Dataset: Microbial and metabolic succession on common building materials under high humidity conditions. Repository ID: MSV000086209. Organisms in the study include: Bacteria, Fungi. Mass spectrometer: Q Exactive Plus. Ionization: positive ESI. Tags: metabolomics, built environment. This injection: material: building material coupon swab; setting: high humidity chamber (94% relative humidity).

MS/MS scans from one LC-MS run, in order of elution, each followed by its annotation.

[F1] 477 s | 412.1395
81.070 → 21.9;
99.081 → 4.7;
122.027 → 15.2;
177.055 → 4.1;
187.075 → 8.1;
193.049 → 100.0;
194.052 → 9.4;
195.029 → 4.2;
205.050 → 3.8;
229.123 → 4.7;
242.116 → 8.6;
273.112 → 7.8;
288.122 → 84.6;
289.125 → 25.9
C19H26NO7S+; most likely C19H25NO7S as [M+H]+. No structure assigned. Class: Macrolides and analogues.
Annotated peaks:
- 81.070: C6H9+
- 99.081: C6H11O+
- 122.027: C3H8NO2S+
- 177.055: C10H9O3+
- 187.075: C12H11O2+
- 193.049: C10H9O4+
- 195.029: C9H7O5+
- 229.123: C15H17O2+
- 242.116: C15H16NO2+
- 273.112: C16H17O4+
- 288.122: C16H18NO4+
Candidates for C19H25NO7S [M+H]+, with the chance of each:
- 5% CC1CCCC(SCC(N)C(=O)O)CC(=O)Cc2cc(O)cc(O)c2C(=O)O1 (in silico)
- 5% CC1CCCC(SCC(N)C(=O)O)CC(=O)c2c(O)cc(O)cc2CC(=O)O1 (in silico)
- 90% other

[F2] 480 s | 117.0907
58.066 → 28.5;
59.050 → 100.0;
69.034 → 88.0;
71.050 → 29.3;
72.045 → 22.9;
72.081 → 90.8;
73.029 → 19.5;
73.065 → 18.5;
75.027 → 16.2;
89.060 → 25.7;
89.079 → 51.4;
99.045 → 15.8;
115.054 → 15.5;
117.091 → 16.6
The ion is C6H13O2+. May be an in-source fragment.
Annotated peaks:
- 59.050: C3H7O+ loss of C3H6O
- 69.034: C4H5O+ loss of C2H8O
- 71.050: C4H7O+ loss of C2H6O
- 73.029: C3H5O2+ loss of C3H8
- 73.065: C4H9O+ loss of C2H4O
- 89.060: C4H9O2+ loss of C2H4
- 117.091: C6H13O2+ (precursor)

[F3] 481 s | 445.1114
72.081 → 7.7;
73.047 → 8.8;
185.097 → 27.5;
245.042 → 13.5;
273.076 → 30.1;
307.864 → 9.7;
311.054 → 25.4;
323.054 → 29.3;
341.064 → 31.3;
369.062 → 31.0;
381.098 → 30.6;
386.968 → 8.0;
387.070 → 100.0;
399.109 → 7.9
C22H21O10+; most likely C22H20O10 as [M+H]+. No structure assigned.
Annotated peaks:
- 273.076: C15H13O5+
- 311.054: C17H11O6+
- 323.054: C18H11O6+
- 341.064: C18H13O7+
- 369.062: C19H13O8+ loss of C3H8O2
- 381.098: C21H17O7+ loss of CH2O2 + H2O
- 387.070: C19H15O9+ loss of C3H6O
- 399.109: C21H19O8+ loss of CH2O2

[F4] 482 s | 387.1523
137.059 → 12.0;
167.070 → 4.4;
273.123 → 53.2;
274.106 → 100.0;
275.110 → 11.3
No annotation.

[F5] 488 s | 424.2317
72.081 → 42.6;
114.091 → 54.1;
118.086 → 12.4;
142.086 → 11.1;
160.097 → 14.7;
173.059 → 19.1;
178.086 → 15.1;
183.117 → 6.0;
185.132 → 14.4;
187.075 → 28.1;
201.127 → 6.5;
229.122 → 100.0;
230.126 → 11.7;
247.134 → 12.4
C22H34NO7+; most likely C22H33NO7 as [M+H]+. No structure assigned. Class: Naphthofurans.
Annotated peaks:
- 72.081: C4H10N+
- 114.091: C6H12NO+
- 118.086: C5H12NO2+
- 142.086: C7H12NO2+
- 160.097: C7H14NO3+
- 173.059: C11H9O2+
- 178.086: C10H12NO2+
- 183.117: C14H15+
- 185.132: C14H17+
- 187.075: C12H11O2+
- 201.127: C14H17O+
- 229.122: C15H17O2+
- 247.134: C15H19O3+

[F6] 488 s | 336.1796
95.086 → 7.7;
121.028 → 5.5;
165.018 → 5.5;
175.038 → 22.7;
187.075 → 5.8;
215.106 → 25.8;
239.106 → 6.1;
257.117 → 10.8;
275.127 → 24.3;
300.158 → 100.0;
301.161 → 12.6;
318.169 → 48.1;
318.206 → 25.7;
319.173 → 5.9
C18H26NO5+; most likely C18H25NO5 as [M+H]+. No structure assigned.
Annotated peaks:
- 95.086: C7H11+
- 121.028: C7H5O2+
- 165.018: C8H5O4+
- 175.038: C10H7O3+
- 187.075: C12H11O2+
- 215.106: C14H15O2+
- 239.106: C16H15O2+ loss of C2H11NO3
- 257.117: C16H17O3+ loss of C2H9NO2
- 275.127: C16H19O4+ loss of C2H7NO
- 300.158: C18H22NO3+ loss of 2 H2O
- 318.169: C18H24NO4+ loss of H2O

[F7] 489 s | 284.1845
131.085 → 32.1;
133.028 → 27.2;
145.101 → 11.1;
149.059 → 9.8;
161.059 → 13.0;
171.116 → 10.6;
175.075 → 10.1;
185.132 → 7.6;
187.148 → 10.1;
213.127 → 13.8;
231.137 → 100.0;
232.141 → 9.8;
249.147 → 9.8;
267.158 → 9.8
The ion is C15H26NO4+.
Annotated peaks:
- 131.085: C10H11+
- 133.028: C8H5O2+
- 145.101: C11H13+
- 149.059: C9H9O2+
- 171.116: C13H15+
- 185.132: C14H17+ loss of CH9NO4
- 187.148: C14H19+ loss of CH7NO4
- 213.127: C15H17O+ loss of H9NO3
- 231.137: C15H19O2+ loss of 2 H2O + NH3
- 249.147: C15H21O3+ loss of H2O + NH3
- 267.158: C15H23O4+ loss of NH3

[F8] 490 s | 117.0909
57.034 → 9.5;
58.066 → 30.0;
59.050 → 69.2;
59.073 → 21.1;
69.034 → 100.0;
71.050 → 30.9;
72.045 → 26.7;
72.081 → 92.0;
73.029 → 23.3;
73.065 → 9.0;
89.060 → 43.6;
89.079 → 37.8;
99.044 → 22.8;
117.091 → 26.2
The ion is C6H13O2+.
Annotated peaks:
- 57.034: C3H5O+ loss of C3H8O
- 59.050: C3H7O+ loss of C3H6O
- 69.034: C4H5O+ loss of C2H8O
- 71.050: C4H7O+ loss of C2H6O
- 73.029: C3H5O2+ loss of C3H8
- 73.065: C4H9O+ loss of C2H4O
- 89.060: C4H9O2+ loss of C2H4
- 117.091: C6H13O2+ (precursor)

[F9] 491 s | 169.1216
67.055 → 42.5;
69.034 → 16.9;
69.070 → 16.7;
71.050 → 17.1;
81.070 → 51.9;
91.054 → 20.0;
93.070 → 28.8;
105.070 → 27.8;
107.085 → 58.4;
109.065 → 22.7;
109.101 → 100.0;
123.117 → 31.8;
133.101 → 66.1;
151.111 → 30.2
The ion is C10H17O2+.
Annotated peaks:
- 67.055: C5H7+
- 69.034: C4H5O+
- 69.070: C5H9+
- 71.050: C4H7O+ loss of C6H10O
- 81.070: C6H9+ loss of C4H8O2
- 91.054: C7H7+ loss of C3H10O2
- 93.070: C7H9+ loss of C3H8O2
- 105.070: C8H9+ loss of C2H8O2
- 107.085: C8H11+ loss of C2H6O2
- 109.065: C7H9O+ loss of C3H8O
- 109.101: C8H13+ loss of C2H4O2
- 123.117: C9H15+ loss of CH2O2
- 133.101: C10H13+ loss of 2 H2O
- 151.111: C10H15O+ loss of H2O

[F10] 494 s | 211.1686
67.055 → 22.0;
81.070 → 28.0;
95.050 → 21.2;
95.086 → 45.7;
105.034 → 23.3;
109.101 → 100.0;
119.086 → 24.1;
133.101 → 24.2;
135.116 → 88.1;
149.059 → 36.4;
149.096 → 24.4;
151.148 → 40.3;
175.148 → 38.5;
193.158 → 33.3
C13H23O2+; most likely C13H22O2 as [M+H]+. No structure assigned.
Annotated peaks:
- 67.055: C5H7+
- 81.070: C6H9+
- 95.050: C6H7O+
- 95.086: C7H11+
- 109.101: C8H13+
- 133.101: C10H13+ loss of C3H10O2
- 135.116: C10H15+ loss of C3H8O2
- 149.096: C10H13O+ loss of C3H10O
- 151.148: C11H19+ loss of C2H4O2
- 175.148: C13H19+ loss of 2 H2O
- 193.158: C13H21O+ loss of H2O

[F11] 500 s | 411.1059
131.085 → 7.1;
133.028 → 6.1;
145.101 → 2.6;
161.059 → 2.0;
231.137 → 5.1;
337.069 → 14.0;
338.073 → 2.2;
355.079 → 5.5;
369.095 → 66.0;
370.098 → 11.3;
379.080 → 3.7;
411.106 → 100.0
C22H19O8+; most likely C22H18O8 as [M+H]+. No structure assigned.
Annotated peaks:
- 131.085: C10H11+
- 133.028: C8H5O2+
- 369.095: C20H17O7+ loss of C2H2O
- 379.080: C21H15O7+ loss of CH4O
- 411.106: C22H19O8+ (precursor)
Candidates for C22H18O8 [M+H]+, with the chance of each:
- 17% Orlandin, COc1cc(=O)oc2c(-c3c(O)cc(C)c4c(OC)cc(=O)oc34)c(O)cc(C)c12
- 9% COc1cc(C)c2c(O)cc(=O)oc2c1-c1c(OC)cc(C)c2c(O)cc(=O)oc12
- 4% COc1cc(C)c2c(OC)cc(=O)oc2c1-c1c(O)cc(C)c2c(O)cc(=O)oc12 (in silico)
- 70% other

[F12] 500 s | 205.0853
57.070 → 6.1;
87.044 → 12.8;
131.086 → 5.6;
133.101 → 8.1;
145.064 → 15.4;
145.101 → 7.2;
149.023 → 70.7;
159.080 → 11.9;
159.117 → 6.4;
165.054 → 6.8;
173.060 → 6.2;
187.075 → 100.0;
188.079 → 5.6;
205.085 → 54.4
The ion is C12H13O3+.
Annotated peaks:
- 57.070: C4H9+
- 87.044: C4H7O2+
- 131.086: C10H11+ loss of C2H2O3
- 133.101: C10H13+ loss of C2O3
- 145.064: C10H9O+ loss of C2H4O2
- 149.023: C8H5O3+ loss of C4H8
- 159.080: C11H11O+ loss of CH2O2
- 165.054: C9H9O3+ loss of C3H4
- 173.060: C11H9O2+ loss of CH4O
- 187.075: C12H11O2+ loss of H2O
- 205.085: C12H13O3+ (precursor)

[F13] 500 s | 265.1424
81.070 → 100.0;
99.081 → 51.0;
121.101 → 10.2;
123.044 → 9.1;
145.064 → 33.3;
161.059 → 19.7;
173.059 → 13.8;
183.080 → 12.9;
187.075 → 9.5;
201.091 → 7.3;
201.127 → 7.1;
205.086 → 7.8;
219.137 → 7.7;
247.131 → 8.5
The ion is C15H21O4+.
Annotated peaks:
- 81.070: C6H9+
- 99.081: C6H11O+
- 121.101: C9H13+
- 123.044: C7H7O2+
- 145.064: C10H9O+
- 161.059: C10H9O2+
- 183.080: C13H11O+ loss of C2H10O3
- 187.075: C12H11O2+ loss of C3H10O2
- 201.091: C13H13O2+ loss of C2H8O2
- 201.127: C14H17O+ loss of CH2O2 + H2O
- 205.086: C12H13O3+ loss of C3H8O
- 219.137: C14H19O2+ loss of CH2O2

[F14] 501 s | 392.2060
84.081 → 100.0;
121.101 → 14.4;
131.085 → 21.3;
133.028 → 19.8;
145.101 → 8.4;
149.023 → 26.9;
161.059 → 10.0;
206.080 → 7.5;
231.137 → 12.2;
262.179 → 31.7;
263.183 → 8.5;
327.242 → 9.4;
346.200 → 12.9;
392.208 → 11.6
C21H30NO6+; most likely C21H29NO6 as [M+H]+. No structure assigned.
Annotated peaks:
- 84.081: C5H10N+
- 121.101: C9H13+
- 131.085: C10H11+
- 133.028: C8H5O2+
- 145.101: C11H13+
- 149.023: C8H5O3+
- 161.059: C10H9O2+
- 206.080: C11H12NO3+
- 231.137: C15H19O2+
- 262.179: C16H24NO2+
- 346.200: C20H28NO4+ loss of CH2O2
- 392.208: C21H30NO6+ (precursor)

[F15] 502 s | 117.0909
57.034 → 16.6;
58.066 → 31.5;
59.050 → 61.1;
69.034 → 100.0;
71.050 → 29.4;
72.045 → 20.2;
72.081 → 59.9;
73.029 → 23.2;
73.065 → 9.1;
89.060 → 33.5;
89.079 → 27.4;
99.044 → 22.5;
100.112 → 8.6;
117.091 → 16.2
The ion is C6H13O2+.
Annotated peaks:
- 57.034: C3H5O+ loss of C3H8O
- 59.050: C3H7O+ loss of C3H6O
- 69.034: C4H5O+ loss of C2H8O
- 71.050: C4H7O+ loss of C2H6O
- 73.029: C3H5O2+ loss of C3H8
- 73.065: C4H9O+ loss of C2H4O
- 89.060: C4H9O2+ loss of C2H4
- 117.091: C6H13O2+ (precursor)

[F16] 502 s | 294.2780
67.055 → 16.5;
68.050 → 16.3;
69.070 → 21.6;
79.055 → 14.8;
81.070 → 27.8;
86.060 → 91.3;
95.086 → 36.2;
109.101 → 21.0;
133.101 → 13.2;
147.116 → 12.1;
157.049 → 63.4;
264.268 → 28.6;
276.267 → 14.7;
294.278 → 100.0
The ion is C19H36NO+.
Annotated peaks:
- 67.055: C5H7+
- 68.050: C4H6N+
- 69.070: C5H9+
- 79.055: C6H7+
- 81.070: C6H9+
- 86.060: C4H8NO+
- 95.086: C7H11+
- 109.101: C8H13+
- 133.101: C10H13+
- 147.116: C11H15+
- 264.268: C18H34N+ loss of CH2O
- 276.267: C19H34N+ loss of H2O
- 294.278: C19H36NO+ (precursor)

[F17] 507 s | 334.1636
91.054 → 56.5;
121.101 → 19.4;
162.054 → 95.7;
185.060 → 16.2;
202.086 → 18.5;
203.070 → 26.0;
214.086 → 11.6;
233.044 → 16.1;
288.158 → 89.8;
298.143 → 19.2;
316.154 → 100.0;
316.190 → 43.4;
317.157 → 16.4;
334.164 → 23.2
C18H24NO5+; most likely C18H23NO5 as [M+H]+. No structure assigned.
Annotated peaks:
- 91.054: C7H7+
- 121.101: C9H13+
- 162.054: C9H8NO2+
- 185.060: C12H9O2+
- 202.086: C12H12NO2+
- 203.070: C12H11O3+
- 214.086: C13H12NO2+
- 233.044: C12H9O5+
- 288.158: C17H22NO3+ loss of CH2O2
- 298.143: C18H20NO3+ loss of 2 H2O
- 316.154: C18H22NO4+ loss of H2O
- 334.164: C18H24NO5+ (precursor)

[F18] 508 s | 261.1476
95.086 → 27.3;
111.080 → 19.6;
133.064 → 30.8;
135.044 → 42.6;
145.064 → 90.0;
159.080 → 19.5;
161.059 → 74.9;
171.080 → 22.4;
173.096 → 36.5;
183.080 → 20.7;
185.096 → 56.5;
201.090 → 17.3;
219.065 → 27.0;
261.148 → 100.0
The ion is C16H21O3+.
Annotated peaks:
- 95.086: C7H11+
- 111.080: C7H11O+
- 133.064: C9H9O+
- 135.044: C8H7O2+
- 145.064: C10H9O+
- 159.080: C11H11O+
- 161.059: C10H9O2+
- 171.080: C12H11O+ loss of C4H10O2
- 173.096: C12H13O+ loss of C4H8O2
- 183.080: C13H11O+ loss of C3H10O2
- 185.096: C13H13O+ loss of C3H8O2
- 261.148: C16H21O3+ (precursor)

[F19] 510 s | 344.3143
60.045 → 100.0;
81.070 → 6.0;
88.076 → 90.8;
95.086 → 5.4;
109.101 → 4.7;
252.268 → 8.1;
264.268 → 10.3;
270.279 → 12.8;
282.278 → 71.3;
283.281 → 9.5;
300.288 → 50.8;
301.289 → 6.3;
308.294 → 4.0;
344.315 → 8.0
C20H42NO3+; most likely C20H41NO3 as [M+H]+. No structure assigned.
Annotated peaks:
- 60.045: C2H6NO+
- 81.070: C6H9+
- 88.076: C4H10NO+
- 95.086: C7H11+
- 109.101: C8H13+
- 252.268: C17H34N+ loss of C3H8O3
- 264.268: C18H34N+ loss of C2H8O3
- 270.279: C17H36NO+ loss of C3H6O2
- 282.278: C18H36NO+ loss of C2H6O2
- 300.288: C18H38NO2+ loss of C2H4O
- 344.315: C20H42NO3+ (precursor)
Candidates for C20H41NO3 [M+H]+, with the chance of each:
- 39% 4-(hydroxymethyl)-2-methyl-6-tetradecyl-1,3-oxazinan-5-ol, CCCCCCCCCCCCCCC1OC(C)NC(CO)C1O
- 61% other

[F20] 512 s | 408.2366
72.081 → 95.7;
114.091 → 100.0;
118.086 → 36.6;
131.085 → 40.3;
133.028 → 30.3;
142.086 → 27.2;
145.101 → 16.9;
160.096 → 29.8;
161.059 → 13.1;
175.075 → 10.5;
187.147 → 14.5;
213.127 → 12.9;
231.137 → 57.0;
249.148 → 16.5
C22H34NO6+; most likely C22H33NO6 as [M+H]+. No structure assigned. Class: Naphthofurans.
Annotated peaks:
- 72.081: C4H10N+
- 114.091: C6H12NO+
- 118.086: C5H12NO2+
- 131.085: C10H11+
- 133.028: C8H5O2+
- 142.086: C7H12NO2+
- 145.101: C11H13+
- 160.096: C7H14NO3+
- 161.059: C10H9O2+
- 175.075: C11H11O2+
- 187.147: C14H19+
- 213.127: C15H17O+
- 231.137: C15H19O2+
- 249.148: C15H21O3+
Candidates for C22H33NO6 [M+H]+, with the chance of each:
- 19% Berkedrimane B, CC(=O)NC(C(=O)OC1CCC(C)(C)C2CC=C3C(=O)OCC3(O)C12C)C(C)C
- 3% Minioluteumide E, CC(=O)NC(C(=O)OC1CC2C(C)(C)CCC(O)C2(C)C2=C1C(=O)OC2)C(C)C
- 78% other

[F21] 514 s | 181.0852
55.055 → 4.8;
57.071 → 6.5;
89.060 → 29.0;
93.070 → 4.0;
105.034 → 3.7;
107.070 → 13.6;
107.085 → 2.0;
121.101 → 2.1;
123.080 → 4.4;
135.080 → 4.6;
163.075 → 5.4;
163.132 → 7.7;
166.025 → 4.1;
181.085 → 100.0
C10H13O3+; most likely C10H12O3 as [M+H]+. No structure assigned.
Annotated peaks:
- 55.055: C4H7+
- 57.071: C4H9+
- 89.060: C4H9O2+ loss of C6H4O
- 93.070: C7H9+ loss of C3H4O3
- 105.034: C7H5O+ loss of C3H8O2
- 107.085: C8H11+ loss of C2H2O3
- 123.080: C8H11O+ loss of C2H2O2
- 135.080: C9H11O+ loss of CH2O2
- 163.075: C10H11O2+ loss of H2O
- 181.085: C10H13O3+ (precursor)

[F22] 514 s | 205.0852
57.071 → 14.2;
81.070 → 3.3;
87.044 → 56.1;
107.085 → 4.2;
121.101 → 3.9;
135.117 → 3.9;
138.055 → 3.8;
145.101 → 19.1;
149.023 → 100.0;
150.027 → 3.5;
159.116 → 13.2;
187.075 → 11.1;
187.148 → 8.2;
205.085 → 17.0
The ion is C12H13O3+.
Annotated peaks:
- 57.071: C4H9+
- 87.044: C4H7O2+
- 107.085: C8H11+ loss of C4H2O3
- 149.023: C8H5O3+ loss of C4H8
- 187.075: C12H11O2+ loss of H2O
- 205.085: C12H13O3+ (precursor)

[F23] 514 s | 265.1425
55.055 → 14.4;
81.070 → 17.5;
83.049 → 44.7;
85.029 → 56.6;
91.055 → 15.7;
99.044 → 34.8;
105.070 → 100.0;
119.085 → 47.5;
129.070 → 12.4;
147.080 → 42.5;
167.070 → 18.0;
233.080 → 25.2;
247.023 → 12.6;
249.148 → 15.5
The ion is C15H21O4+.
Annotated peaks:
- 55.055: C4H7+
- 81.070: C6H9+
- 83.049: C5H7O+
- 85.029: C4H5O2+
- 91.055: C7H7+
- 99.044: C5H7O2+
- 105.070: C8H9+
- 119.085: C9H11+
- 129.070: C10H9+
- 147.080: C10H11O+
- 167.070: C9H11O3+ loss of C6H10O

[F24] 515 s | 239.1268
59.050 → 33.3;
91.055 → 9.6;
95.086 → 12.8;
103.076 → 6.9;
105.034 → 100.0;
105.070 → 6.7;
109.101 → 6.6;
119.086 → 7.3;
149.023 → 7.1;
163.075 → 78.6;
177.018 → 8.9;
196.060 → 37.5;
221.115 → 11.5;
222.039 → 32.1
C13H19O4+; most likely C13H18O4 as [M+H]+. No structure assigned.
Annotated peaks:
- 59.050: C3H7O+
- 91.055: C7H7+
- 95.086: C7H11+
- 103.076: C5H11O2+
- 105.034: C7H5O+
- 105.070: C8H9+
- 109.101: C8H13+
- 119.086: C9H11+
- 163.075: C10H11O2+ loss of C3H8O2
Candidates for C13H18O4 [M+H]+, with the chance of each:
- 14% 2-[2-(2-methoxyethoxy)ethoxy]-1-phenylethanone, COCCOCCOCC(=O)c1ccccc1
- 9% 1-(2-hydroxypropoxy)propan-2-yl benzoate, CC(O)COCC(C)OC(=O)c1ccccc1
- 77% other

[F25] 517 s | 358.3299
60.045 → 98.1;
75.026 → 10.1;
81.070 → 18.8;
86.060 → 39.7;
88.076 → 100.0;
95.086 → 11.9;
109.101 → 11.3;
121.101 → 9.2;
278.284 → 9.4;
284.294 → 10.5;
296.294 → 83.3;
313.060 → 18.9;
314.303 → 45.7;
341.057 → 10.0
The ion is C21H44NO3+.
Annotated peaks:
- 60.045: C2H6NO+
- 81.070: C6H9+
- 86.060: C4H8NO+
- 88.076: C4H10NO+
- 95.086: C7H11+
- 109.101: C8H13+
- 121.101: C9H13+
- 278.284: C19H36N+ loss of C2H8O3
- 284.294: C18H38NO+ loss of C3H6O2
- 296.294: C19H38NO+ loss of C2H6O2

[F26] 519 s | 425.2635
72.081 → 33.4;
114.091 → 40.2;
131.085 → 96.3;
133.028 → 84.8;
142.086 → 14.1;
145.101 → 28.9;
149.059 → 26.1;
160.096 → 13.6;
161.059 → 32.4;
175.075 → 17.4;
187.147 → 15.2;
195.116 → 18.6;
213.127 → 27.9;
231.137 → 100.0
Tentative: Berkedrimane B (C22H33NO6, [M+NH4]+), C1C=C2C(=O)OCC2(O)C2(C)C(OC(=O)C(NC(C)=O)C(C)C)CCC(C)(C)C12, or a close isomer. Compound class: Organoheterocyclic compounds / Naphthofurans.
Annotated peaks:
- 72.081: C4H10N+
- 114.091: C6H12NO+
- 131.085: C10H11+
- 133.028: C8H5O2+
- 142.086: C7H12NO2+
- 145.101: C11H13+
- 149.059: C9H9O2+
- 160.096: C7H14NO3+
- 161.059: C10H9O2+
- 175.075: C11H11O2+
- 187.147: C14H19+
- 195.116: C15H15+
- 213.127: C15H17O+
- 231.137: C15H19O2+

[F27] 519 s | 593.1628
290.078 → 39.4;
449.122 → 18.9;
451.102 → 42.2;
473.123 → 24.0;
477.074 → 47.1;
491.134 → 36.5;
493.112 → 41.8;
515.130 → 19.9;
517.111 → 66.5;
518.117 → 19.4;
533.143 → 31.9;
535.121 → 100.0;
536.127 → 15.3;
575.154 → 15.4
C31H29O12+; most likely C31H28O12 as [M+H]+. No structure assigned. Class: Naphthopyrans.
Annotated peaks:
- 290.078: C15H14O6+•
- 449.122: C25H21O8+
- 451.102: C24H19O9+
- 473.123: C27H21O8+
- 491.134: C27H23O9+
- 493.112: C26H21O10+
- 517.111: C28H21O10+ loss of C3H8O2
- 533.143: C29H25O10+ loss of C2H4O2
- 535.121: C28H23O11+ loss of C3H6O
- 575.154: C31H27O11+ loss of H2O
Candidates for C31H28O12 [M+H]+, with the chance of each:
- 43% aurasperone C, COc1cc(OC)c2c(O)c3c(c(-c4c(O)cc5cc6c(c(O)c5c4OC)C(=O)CC(C)(O)O6)c2c1)OC(C)(O)CC3=O
- 57% other

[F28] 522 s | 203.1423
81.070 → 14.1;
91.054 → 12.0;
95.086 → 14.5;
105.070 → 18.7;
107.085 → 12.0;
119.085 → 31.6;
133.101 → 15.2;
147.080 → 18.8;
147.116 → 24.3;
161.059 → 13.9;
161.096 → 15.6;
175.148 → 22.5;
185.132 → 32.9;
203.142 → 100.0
The ion is C14H19O+.
Annotated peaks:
- 81.070: C6H9+
- 91.054: C7H7+
- 95.086: C7H11+
- 105.070: C8H9+ loss of C6H10O
- 107.085: C8H11+ loss of C6H8O
- 119.085: C9H11+ loss of C5H8O
- 133.101: C10H13+ loss of C4H6O
- 147.080: C10H11O+ loss of C4H8
- 147.116: C11H15+ loss of C3H4O
- 161.096: C11H13O+ loss of C3H6
- 175.148: C13H19+ loss of CO
- 185.132: C14H17+ loss of H2O
- 203.142: C14H19O+ (precursor)

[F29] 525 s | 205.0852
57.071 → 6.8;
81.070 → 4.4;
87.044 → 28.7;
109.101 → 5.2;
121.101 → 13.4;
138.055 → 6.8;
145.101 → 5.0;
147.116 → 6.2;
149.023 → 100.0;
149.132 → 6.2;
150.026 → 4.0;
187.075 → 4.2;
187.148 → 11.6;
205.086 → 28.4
The ion is C12H13O3+.
Annotated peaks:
- 57.071: C4H9+
- 81.070: C6H9+
- 87.044: C4H7O2+
- 121.101: C9H13+ loss of C3O3
- 149.023: C8H5O3+ loss of C4H8
- 187.075: C12H11O2+ loss of H2O
- 205.086: C12H13O3+ (precursor)

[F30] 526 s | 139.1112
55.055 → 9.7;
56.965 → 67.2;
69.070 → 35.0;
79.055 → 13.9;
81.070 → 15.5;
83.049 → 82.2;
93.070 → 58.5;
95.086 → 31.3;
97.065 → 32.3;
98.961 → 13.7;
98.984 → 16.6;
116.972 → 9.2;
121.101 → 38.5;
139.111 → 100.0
The ion is C9H15O+.
Annotated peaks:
- 55.055: C4H7+ loss of C5H8O
- 69.070: C5H9+ loss of C4H6O
- 79.055: C6H7+ loss of C3H8O
- 81.070: C6H9+ loss of C3H6O
- 83.049: C5H7O+ loss of C4H8
- 93.070: C7H9+ loss of C2H6O
- 95.086: C7H11+ loss of C2H4O
- 97.065: C6H9O+ loss of C3H6
- 121.101: C9H13+ loss of H2O
- 139.111: C9H15O+ (precursor)
